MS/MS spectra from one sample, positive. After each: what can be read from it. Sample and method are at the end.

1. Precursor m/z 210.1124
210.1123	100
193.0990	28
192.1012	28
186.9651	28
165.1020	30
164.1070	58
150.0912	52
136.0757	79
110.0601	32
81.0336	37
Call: Ion C11H16NO3+, likely [M+H]+ of C11H15NO3; structure open. Retention 1.6 min.
Fragment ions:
  81.0336 C5H5O+
  110.0601 C6H8NO+
  136.0757 C8H10NO+ loss of C3H6O2
  150.0912 C9H12NO+ loss of C2H4O2
  164.1070 C10H14NO+ loss of CH2O2
  192.1012 C11H14NO2+ loss of H2O
  210.1123 precursor
Candidates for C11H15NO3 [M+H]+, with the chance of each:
  p-Lactophenetide, CCOc1ccc(NC(=O)C(C)O)cc1, p=0.47
  none of these, p=0.53

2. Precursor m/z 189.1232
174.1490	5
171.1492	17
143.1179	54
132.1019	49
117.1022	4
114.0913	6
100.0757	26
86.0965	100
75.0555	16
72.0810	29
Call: The ion is C8H17N2O3+. Class: Carboxylic acids and derivatives. Retention 0.6 min.
Fragment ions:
  72.0810 C4H10N+
  75.0555 C2H7N2O+
  86.0965 C5H12N+
  100.0757 C5H10NO+ loss of C3H7NO2
  114.0913 C6H12NO+ loss of C2H5NO2
  117.1022 C5H13N2O+ loss of C3H4O2
  132.1019 C6H14NO2+ loss of C2H3NO
  143.1179 C7H15N2O+ loss of CH2O2

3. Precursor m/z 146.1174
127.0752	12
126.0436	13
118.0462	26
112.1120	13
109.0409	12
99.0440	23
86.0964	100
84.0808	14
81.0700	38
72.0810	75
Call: The ion is C7H16NO2+. Retention 0.8 min.
Fragment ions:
  72.0810 C4H10N+ loss of C3H6O2
  81.0700 C6H9+ loss of CH7NO2
  84.0808 C5H10N+ loss of C2H6O2
  86.0964 C5H12N+ loss of C2H4O2

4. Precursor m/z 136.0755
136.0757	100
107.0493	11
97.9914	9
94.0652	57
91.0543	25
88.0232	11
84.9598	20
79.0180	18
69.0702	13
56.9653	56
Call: The ion is C8H10NO+. Retention 1.6 min.
Fragment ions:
  69.0702 C5H9+ loss of C3HNO
  79.0180 C5H3O+ loss of C3H7N
  91.0543 C7H7+ loss of CH3NO
  94.0652 C6H8N+ loss of C2H2O
  107.0493 C7H7O+ loss of CH3N
  136.0757 precursor

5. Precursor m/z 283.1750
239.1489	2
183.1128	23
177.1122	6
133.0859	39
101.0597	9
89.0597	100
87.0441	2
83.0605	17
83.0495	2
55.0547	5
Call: [M+H]+ of C12H26O7. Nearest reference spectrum Hexaethylene glycol, OCCOCCOCCOCCOCCOCCO; the fit is partial, so an isomer is as likely. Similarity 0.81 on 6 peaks. Retention 1.1 min.
Fragment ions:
  87.0441 C4H7O2+
  89.0597 C4H9O2+
  133.0859 C6H13O3+
  177.1122 C8H17O4+
  239.1489 C10H23O6+ loss of C2H4O

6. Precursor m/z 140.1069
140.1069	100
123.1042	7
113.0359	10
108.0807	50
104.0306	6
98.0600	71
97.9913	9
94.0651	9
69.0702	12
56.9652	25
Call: Ion C8H14NO+, likely [M+H]+ of C8H13NO; structure open. Retention 1.1 min.
Fragment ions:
  69.0702 C5H9+ loss of C3H5NO
  94.0651 C6H8N+ loss of C2H6O
  98.0600 C5H8NO+ loss of C3H6
  108.0807 C7H10N+ loss of CH4O
  140.1069 precursor

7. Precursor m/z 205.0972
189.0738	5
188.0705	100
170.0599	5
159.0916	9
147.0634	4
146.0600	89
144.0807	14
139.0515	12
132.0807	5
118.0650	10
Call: C11H12N2O2, seen as [M+H]+. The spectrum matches Tryptophan, NC(Cc1c[nH]c2ccccc12)C(=O)O (MSI level 2). Alternative with the same formula: O=C(O)CNCc1c[nH]c2ccccc12. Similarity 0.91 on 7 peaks. Retention 0.7 min.
Fragment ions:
  118.0650 C8H8N+ loss of C3H5NO2
  132.0807 C9H10N+ loss of C2H3NO2
  144.0807 C10H10N+ loss of CH3NO2
  146.0600 C9H8NO+ loss of C2H5NO
  159.0916 C10H11N2+ loss of CH2O2
  170.0599 C11H8NO+ loss of H2O + NH3
  188.0705 C11H10NO2+ loss of NH3

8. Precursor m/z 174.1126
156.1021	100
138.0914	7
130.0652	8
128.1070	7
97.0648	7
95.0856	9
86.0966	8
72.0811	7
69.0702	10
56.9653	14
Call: Ion C8H16NO3+, likely [M+H]+ of C8H15NO3; structure open. Retention 1.5 min.
Fragment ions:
  69.0702 C5H9+
  72.0811 C4H10N+
  86.0966 C5H12N+ loss of C3H4O3
  95.0856 C7H11+ loss of CH5NO3
  97.0648 C6H9O+ loss of C2H7NO2
  128.1070 C7H14NO+ loss of CH2O2
  138.0914 C8H12NO+ loss of 2 H2O
  156.1021 C8H14NO2+ loss of H2O

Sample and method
Species: Homo sapiens
MS platform: Q Exactive
Study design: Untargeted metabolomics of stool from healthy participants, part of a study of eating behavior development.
Material: stool
Method: C18 RP-UHPLC, Q Exactive, positive mode
Clinical group: healthy
Extract: ethanol-water (9:1)
Title: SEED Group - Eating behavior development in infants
Tags: Metabolomics
Accession: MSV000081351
